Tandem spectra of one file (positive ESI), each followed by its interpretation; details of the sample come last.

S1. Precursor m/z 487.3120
* 101.0710 : 3
* 102.0566 : 9
* 104.0524 : 6
* 118.0849 : 4
* 120.0806 : 18 = C8H10N+
* 129.1014 : 13 = C6H13N2O+
* 131.1155 : 5
* 132.0792 : 3
* 132.1018 : 18 = C6H14NO2+
* 136.0770 : 7
* 171.1130 : 3
* 197.1265 : 12 = C10H17N2O2+
* 199.1803 : 8 = C11H23N2O+
* 209.0995 : 6
* 213.0864 : 4
* 215.1380 : 100 = C10H19N2O3+
* 216.1418 : 9
* 219.0769 : 4 = C11H11N2O3+
* 225.1207 : 4
* 226.1184 : 5 = C10H16N3O3+
* 227.1074 : 4 = C15H15O2+
* 241.0784 : 4 = C5H13N4O7+
* 243.1329 : 82 = C11H19N2O4+
* 244.1347 : 16
* 245.1370 : 4
* 245.1844 : 27 = C12H25N2O3+
* 246.1885 : 5
* 454.2353 : 4
C23H43N4O7+; most likely C23H42N4O7 as [M+H]+. No structure assigned. RT 4.1 min.

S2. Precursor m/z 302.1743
* 109.1024 : 7
* 110.0679 : 5
* 147.0767 : 6
* 148.0329 : 6
* 158.0600 : 6 = C10H8NO+
* 159.0666 : 19 = C10H9NO+•
* 160.0701 : 9
* 172.0741 : 26 = C11H10NO+
* 173.0846 : 5
* 178.1311 : 5
* 184.0266 : 6
* 184.0723 : 9
* 185.0905 : 8
* 187.0729 : 5
* 192.0953 : 5
* 202.1166 : 7
* 208.1122 : 5 = C15H14N+
* 214.1206 : 5 = C14H16NO+
* 224.0467 : 6
* 245.0637 : 5
* 255.1358 : 6 = C17H19O2+
* 256.1685 : 52 = C17H22NO+
* 257.1685 : 11
* 283.1536 : 6
* 284.1629 : 100 = C18H22NO2+
* 285.1667 : 32
* 286.1823 : 5
* 287.2965 : 5
C18H24NO3+; most likely C18H23NO3 as [M+H]+. No structure assigned. RT 4.8 min.

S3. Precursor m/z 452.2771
* 95.0861 : 14 = C7H11+
* 103.0571 : 12
* 109.1015 : 10 = C8H13+
* 110.0699 : 12
* 121.0995 : 21
* 125.0984 : 16
* 131.0332 : 11 = C5H7O4+
* 131.0493 : 18 = C9H7O+
* 135.1177 : 10
* 140.9910 : 11
* 147.0476 : 9
* 175.1666 : 10
* 197.0391 : 32
* 229.0933 : 24
* 230.0797 : 10
* 242.1019 : 9
* 255.1089 : 11
* 280.2685 : 13
* 287.1615 : 9
* 311.2554 : 100 = C19H35O3+
* 312.2584 : 17
* 313.2706 : 28 = C19H37O3+
* 314.2753 : 9
* 316.9688 : 10
* 351.1064 : 9
* 431.1280 : 15
* 432.1295 : 9
* 435.1145 : 12
Lipid: LPE 16:1 (C21H42NO7P, [M+H]+). RT 6.1 min.

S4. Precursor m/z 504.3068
* 95.0866 : 12
* 104.1070 : 14 = C5H14NO+
* 107.0871 : 20
* 109.1014 : 12 = C8H13+
* 119.0903 : 7
* 129.0546 : 9 = C6H9O3+
* 129.0698 : 8 = C10H9+
* 131.0862 : 10
* 135.1144 : 17
* 140.0717 : 7
* 145.9983 : 8
* 175.1490 : 8
* 177.1293 : 7
* 184.0717 : 18
* 184.0963 : 7 = C9H14NO3+
* 203.1433 : 7 = C14H19O+
* 248.2508 : 7
* 332.2884 : 10
* 339.2877 : 15 = C21H39O3+
* 361.2630 : 7
* 363.2871 : 100 = C23H39O3+
* 364.2917 : 17
* 365.2694 : 13 = C22H37O4+
* 366.3167 : 8
* 385.9884 : 7
* 425.8225 : 8
* 445.2670 : 10 = C23H42O6P+
* 459.2398 : 24
Ion formula C25H47NO7P+; adduct and structure open. RT 6.5 min.

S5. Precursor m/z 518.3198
* 97.1019 : 2
* 104.1065 : 28 = C5H14NO+
* 105.1109 : 2
* 112.1211 : 3
* 124.9984 : 5
* 127.1486 : 2
* 129.1022 : 4
* 146.9817 : 12 = C2H5NaO4P+
* 149.1377 : 3
* 171.1176 : 3
* 184.0719 : 100
* 240.1066 : 3
* 257.2388 : 4
* 286.3167 : 3
* 311.2298 : 2
* 313.2738 : 12 = C19H37O3+
* 321.2052 : 3
* 353.3139 : 3
* 407.1905 : 2
* 408.3225 : 3
* 415.2278 : 4
* 435.1279 : 3
* 459.2490 : 52 = C21H41NaO7P+
* 460.2495 : 6
* 461.2556 : 3
* 473.7675 : 3
* 478.3374 : 3
* 502.3142 : 3
Ion formula C24H50NNaO7P+; adduct and structure open. RT 6.6 min.

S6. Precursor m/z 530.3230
* 91.0543 : 13 = C7H7+
* 95.0881 : 13
* 104.1082 : 14
* 105.0734 : 9
* 107.0854 : 9 = C8H11+
* 109.1042 : 8
* 110.0719 : 9
* 120.0877 : 16
* 121.1007 : 11 = C9H13+
* 149.1307 : 10
* 159.1147 : 10
* 173.7879 : 10
* 184.0710 : 38
* 185.0740 : 9
* 198.0474 : 12
* 204.1618 : 10
* 258.2789 : 12 = C16H36NO+
* 316.1797 : 10
* 339.2812 : 8
* 341.2983 : 10
* 358.3104 : 13 = C24H40NO+
* 389.3046 : 100 = C25H41O3+
* 390.3065 : 21
* 410.7155 : 9
* 415.2482 : 9
* 419.1705 : 8
* 471.2842 : 20 = C25H44O6P+
* 472.2899 : 10
Ion formula C27H49NO7P+; adduct and structure open. Likely class: Glycerophospholipids. RT 6.7 min.

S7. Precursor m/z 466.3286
* 97.1019 : 5 = C7H13+
* 98.0995 : 4
* 130.0883 : 3
* 136.0175 : 4
* 142.0266 : 3
* 155.0096 : 8 = C3H8O5P+
* 177.1136 : 6
* 243.1395 : 3
* 247.0998 : 3
* 259.2865 : 4
* 262.1528 : 3
* 292.2972 : 11 = C20H38N+
* 293.2957 : 4
* 294.3132 : 100 = C20H40N+
* 295.3152 : 22
* 309.9894 : 4
* 310.3057 : 7
* 312.3232 : 28 = C20H42NO+
* 332.1054 : 4
* 353.2514 : 3
* 377.0776 : 3
* 390.2986 : 4
* 392.2850 : 12
* 410.1078 : 4
* 448.3135 : 5
* 463.3046 : 5
* 464.3078 : 9
* 466.3230 : 6 = C23H49NO6P+ (precursor)
C23H49NO6P+; most likely C23H48NO6P as [M+H]+. No structure assigned. RT 7.0 min.
Candidates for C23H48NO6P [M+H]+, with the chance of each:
CCCCCCCCC=CCCCCCCCCNCCOP(=O)(O)OCC(O)CO (in silico) 0.09
none of these 0.91

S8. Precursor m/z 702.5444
* 109.1005 : 2
* 184.0727 : 100
* 266.2861 : 2
* 337.2718 : 12 = C21H37O3+
* 338.2763 : 4
* 339.2889 : 13 = C21H39O3+
* 340.2927 : 3
* 364.2606 : 4
Ion formula C39H77NO7P+; adduct and structure open. RT 7.4 min.

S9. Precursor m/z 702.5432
* 109.1008 : 2
* 125.0002 : 2
* 184.0727 : 100
* 185.0748 : 4
* 279.2674 : 3
* 337.2711 : 21 = C21H37O3+
* 338.2772 : 6
* 339.2870 : 23 = C21H39O3+
* 340.2889 : 4
* 364.2587 : 4 = C18H39NO4P+
* 561.5204 : 2
* 659.2851 : 6
* 660.2967 : 2
Ion formula C39H77NO7P+; adduct and structure open. RT 7.9 min.

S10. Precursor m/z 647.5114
* 124.1272 : 4
* 125.0005 : 4
* 125.1303 : 3
* 153.1259 : 3
* 184.0719 : 100
* 185.0725 : 10
* 186.0745 : 4
* 251.1724 : 4
* 252.2713 : 3
* 254.2536 : 3
* 264.2639 : 16
* 265.2681 : 4
* 282.2770 : 6 = C18H36NO+
* 283.2821 : 3
* 286.2492 : 3
* 286.3070 : 10
* 287.3060 : 5 = C17H39N2O+
* 293.1992 : 3
* 301.1407 : 3
* 302.1437 : 5
* 303.2189 : 3
* 305.2546 : 3
* 331.2076 : 3
* 332.2575 : 7 = C21H34NO2+
* 363.2900 : 3
* 365.3006 : 8
* 423.3285 : 3
* 507.3522 : 3
Fragments are those of a sphingomyelin. Mass fits SM 30:1;O2, C35H71N2O6P, as [M+H]+. RT 8.5 min.

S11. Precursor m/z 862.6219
* 156.0371 : 11
* 184.0713 : 68
* 185.0805 : 11 = C9H13O4+
* 186.0704 : 10
* 230.1092 : 10
* 231.1689 : 13
* 264.2645 : 44
* 265.2723 : 10
* 314.2879 : 10
* 339.2889 : 11 = C21H39O3+
* 353.2996 : 10
* 354.2680 : 11
* 357.2714 : 9
* 463.3580 : 11
* 502.4926 : 19
* 503.5013 : 20
* 510.5602 : 13 = C34H72NO+
* 520.5065 : 100 = C34H66NO2+
* 521.5125 : 18
* 522.5092 : 12
* 523.5038 : 10 = C34H67O3+
* 601.5552 : 12 = C40H73O3+
* 603.5358 : 42
* 604.5385 : 18
* 653.5009 : 10
* 791.6562 : 10
* 844.6082 : 18
* 845.6179 : 14
Lipid: PC 42:6 (C50H88NO8P, [M+H]+). RT 8.7 min.

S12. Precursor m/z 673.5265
* 98.9855 : 6
* 104.1050 : 5
* 109.1022 : 5
* 138.0567 : 7
* 146.0898 : 7
* 166.1022 : 6
* 168.0643 : 5 = C8H10NO3+
* 177.1056 : 5
* 184.0722 : 100
* 185.0748 : 10
* 186.0753 : 8
* 204.0682 : 5
* 204.0881 : 6
* 206.0609 : 6
* 247.2435 : 5
* 277.2172 : 5 = C18H29O2+
* 282.2809 : 5
* 347.2763 : 5
* 360.1859 : 5
* 394.2103 : 5
* 407.1542 : 5
* 455.2255 : 5
* 479.2827 : 6
* 535.5181 : 5 = C34H67N2O2+
* 541.1479 : 9
* 653.2825 : 6
* 654.2930 : 6
* 671.6028 : 5
Lipid: SM 32:2;O2 (C37H73N2O6P, [M+H]+). RT 8.7 min.

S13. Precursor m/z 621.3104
* 104.1083 : 19
* 159.0810 : 20 = C11H11O+
* 184.0744 : 18
* 215.1399 : 29
* 216.1457 : 15
* 223.0505 : 74 = C11H12O3P+
* 225.0565 : 19
* 241.0629 : 20
* 241.2015 : 20
* 243.1706 : 19
* 264.2652 : 21
* 271.2033 : 32 = C19H27O+
* 275.1526 : 18 = C10H29O4P2+
* 279.1111 : 59 = C8H25O6P2+
* 280.1161 : 34
* 286.3111 : 18
* 322.0252 : 14
* 335.1763 : 34
* 336.1791 : 16
* 397.0609 : 15 = C17H19O7P2+
* 453.1232 : 73 = C21H27O7P2+
* 454.1234 : 21
* 509.1842 : 100 = C25H35O7P2+
* 510.1913 : 33 = C25H36O7P2+•
* 527.1998 : 17
* 565.2482 : 23 = C29H43O7P2+
* 566.2433 : 19
* 621.3066 : 19 = C33H51O7P2+ (precursor)
C33H51O7P2+; most likely C33H50O7P2 as [M+H]+. No structure assigned. RT 9.1 min.
Candidates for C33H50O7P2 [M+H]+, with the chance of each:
CC(C)(C)c1ccc(OP2OCC3(CO2)COP(=O)(Oc2ccc(C(C)(C)C)cc2C(C)(C)C)OC3)c(C(C)(C)C)c1 0.45
none of these 0.55

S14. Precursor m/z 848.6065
* 184.0727 : 100
* 185.0754 : 11
* 186.0826 : 10
* 230.1408 : 17
* 231.1194 : 10
* 236.2444 : 7
* 250.2532 : 28 = C17H32N+
* 251.2536 : 20
* 264.2618 : 11
* 265.2651 : 7
* 338.2052 : 9
* 362.2757 : 7
* 365.1684 : 8 = C16H30O7P+
* 366.1340 : 12 = C21H20NO5+
* 476.4791 : 15 = C32H62NO+
* 488.4822 : 10 = C33H62NO+
* 489.4885 : 12
* 506.4917 : 78 = C33H64NO2+
* 507.4985 : 27
* 508.5052 : 8 = C33H66NO2+
* 509.5509 : 14
* 510.5567 : 12 = C34H72NO+
* 511.2514 : 8
* 661.6100 : 12 = C43H81O4+
* 669.5462 : 7
* 725.5676 : 10
* 794.5803 : 9 = C49H81NO5P+
* 832.6044 : 8
Precursor ion composition C49H87NO8P+; no structure assigned. RT 9.3 min.

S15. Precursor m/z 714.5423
* 118.0812 : 6
* 125.1391 : 8
* 149.1350 : 5
* 155.0133 : 7
* 184.0727 : 100
* 209.0765 : 6
* 221.0808 : 5 = C12H13O4+
* 239.0510 : 5
* 262.1205 : 5
* 263.2352 : 6 = C18H31O+
* 282.2758 : 7
* 291.2790 : 6
* 293.2739 : 6
* 306.2715 : 7
* 311.2856 : 5
* 313.2598 : 5
* 315.1803 : 5
* 337.2726 : 36 = C21H37O3+
* 339.2995 : 9
* 347.1688 : 7
* 377.3515 : 5
* 378.2754 : 8
* 523.6085 : 5
* 542.4998 : 7
* 573.5475 : 5
* 575.5010 : 12 = C37H67O4+
* 576.5142 : 10
* 577.5167 : 29 = C37H69O4+
[M+H]+ of PC O-32:3, C40H76NO7P (rule-based lipid annotation). RT 9.7 min.

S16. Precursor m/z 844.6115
* 97.0272 : 8 = C5H5O2+
* 142.0903 : 6
* 177.1132 : 7
* 183.8696 : 6
* 184.0721 : 100
* 184.1258 : 7
* 185.0800 : 6 = C9H13O4+
* 283.0190 : 8
* 305.1814 : 7
* 361.2385 : 7
* 361.2687 : 6
* 389.3070 : 6
* 414.3529 : 6
* 447.3794 : 6 = C29H51O3+
* 502.4956 : 9 = C34H64NO+
* 510.5699 : 6
* 521.5310 : 6 = C35H69O2+
* 522.5139 : 6
* 522.5997 : 22
* 542.8128 : 7
* 660.6696 : 7
* 661.5923 : 6
* 786.6052 : 12
* 787.6131 : 6
* 788.6489 : 6
* 840.6370 : 7
* 842.6651 : 6
* 844.6115 : 8 = C50H87NO7P+ (precursor)
Level 3: PC O-42:8 | C50H86NO7P | [M+H]+. RT 9.9 min.

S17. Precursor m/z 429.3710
* 94.0778 : 7
* 95.0857 : 13 = C7H11+
* 109.1004 : 10 = C8H13+
* 135.0810 : 6 = C9H11O+
* 149.0958 : 17 = C10H13O+
* 151.0760 : 9
* 151.1078 : 6
* 157.1016 : 6 = C12H13+
* 163.1135 : 16
* 165.0900 : 100 = C10H13O2+
* 166.0932 : 11
* 167.0701 : 21
* 173.0935 : 6
* 175.1113 : 6 = C12H15O+
* 177.0908 : 33 = C11H13O2+
* 179.1758 : 7
* 189.1244 : 6
* 191.1064 : 13 = C12H15O2+
* 192.1094 : 6
* 193.0828 : 7
* 201.1265 : 11 = C14H17O+
* 203.1067 : 6 = C13H15O2+
* 205.1223 : 7 = C13H17O2+
* 206.1259 : 11
* 217.1250 : 7
* 219.1353 : 9
* 233.1516 : 12 = C15H21O2+
* 401.3461 : 6
Ion formula C29H49O2+; adduct and structure open. RT 10.3 min.

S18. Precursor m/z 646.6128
* 124.0880 : 16
* 139.1138 : 9
* 151.0863 : 11
* 164.1102 : 10
* 165.1135 : 9
* 166.0985 : 39 = C10H14O2+•
* 203.1268 : 11
* 211.2007 : 9
* 231.0998 : 9
* 237.1435 : 9
* 250.2537 : 9 = C17H32N+
* 252.2668 : 18 = C17H34N+
* 258.2794 : 9 = C16H36NO+
* 262.2543 : 47
* 263.2513 : 11
* 264.2685 : 100 = C18H34N+
* 265.2734 : 22
* 282.2789 : 36 = C18H36NO+
* 283.2860 : 13
* 379.7425 : 9
* 386.3487 : 11
* 536.5894 : 10
* 585.4713 : 9
* 643.5311 : 14
* 643.5745 : 16
* 643.6031 : 12
* 644.5384 : 9
* 644.5888 : 14
Lipid: Cer 42:3;O2 (C42H79NO3, [M+H]+). RT 10.6 min.

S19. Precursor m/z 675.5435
* 95.0889 : 7
* 117.0853 : 6
* 125.0032 : 7
* 135.1123 : 6 = C5H15N2O2+
* 137.1300 : 6
* 147.1004 : 6 = C7H15O3+
* 163.1409 : 6
* 184.0342 : 7
* 184.0717 : 100
* 185.0739 : 8
* 215.1795 : 7 = C16H23+
* 225.2529 : 6
* 262.2535 : 6 = C18H32N+
* 263.2335 : 6 = C13H31N2O3+
* 264.2358 : 7
* 264.2643 : 7
* 265.2744 : 6
* 282.2797 : 11 = C18H36NO+
* 293.1988 : 6
* 311.2560 : 18 = C19H35O3+
* 312.2557 : 12
* 332.2390 : 7
* 355.2975 : 7 = C25H39O+
* 423.3810 : 6 = C27H51O3+
* 493.2523 : 6
* 576.4953 : 8
* 673.5704 : 8
* 673.6119 : 6
Level 3: SM 32:1;O2 | C37H75N2O6P | [M+H]+. RT 10.9 min.

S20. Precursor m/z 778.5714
* 111.1147 : 8
* 164.0076 : 21
* 184.0733 : 32
* 189.1601 : 9
* 199.1486 : 8 = C15H19+
* 201.1611 : 10
* 203.1795 : 10 = C15H23+
* 215.1798 : 8 = C16H23+
* 330.2766 : 7 = C22H36NO+
* 333.3117 : 8 = C23H41O+
* 361.2711 : 100 = C23H37O3+
* 362.2749 : 35
* 363.2783 : 7
* 387.2861 : 30 = C25H39O3+
* 388.2874 : 7
* 389.3026 : 23 = C25H41O3+
* 416.2918 : 12
* 417.2846 : 10
* 418.3049 : 18 = C22H45NO4P+
* 419.3071 : 7
* 635.5295 : 11
* 636.5464 : 7 = C39H75NO3P+
* 637.5555 : 12 = C43H73O3+
* 638.5583 : 7 = C39H77NO3P+
* 732.5010 : 10
* 775.5388 : 7
* 775.6914 : 8
* 776.5529 : 7
Ion formula C45H81NO7P+; adduct and structure open. RT 11.0 min.

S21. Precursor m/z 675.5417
* 125.0036 : 11
* 135.1148 : 9
* 137.1348 : 9
* 145.0656 : 9
* 149.1401 : 11
* 168.1504 : 10
* 184.0722 : 100
* 185.0676 : 10 = C4H14N2O4P+
* 192.0951 : 10
* 233.1530 : 12 = C15H21O2+
* 233.1924 : 11
* 253.1358 : 13
* 283.2603 : 9 = C18H35O2+
* 286.3098 : 17 = C18H40NO+
* 294.2791 : 9 = C19H36NO+
* 315.1769 : 10
* 338.0000 : 11
* 343.0034 : 10
* 369.3394 : 9
* 538.5828 : 12
* 558.4449 : 14
* 614.5285 : 11 = C36H73NO4P+
* 615.5563 : 13
* 657.5220 : 10
* 658.6490 : 16
* 659.6494 : 9
* 673.5723 : 13
* 673.6276 : 14
sphingomyelin; SM 32:1;O2; C37H75N2O6P; [M+H]+. RT 12.2 min.

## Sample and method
Organism or sample type: Homo sapiens
Mass spectrometer: maXis
Clinical group: cystic fibrosis
Material: cystic fibrosis sputum
Treatment: uncultured sputum
Project: WinCF pH Experiment Dec 2015
MassIVE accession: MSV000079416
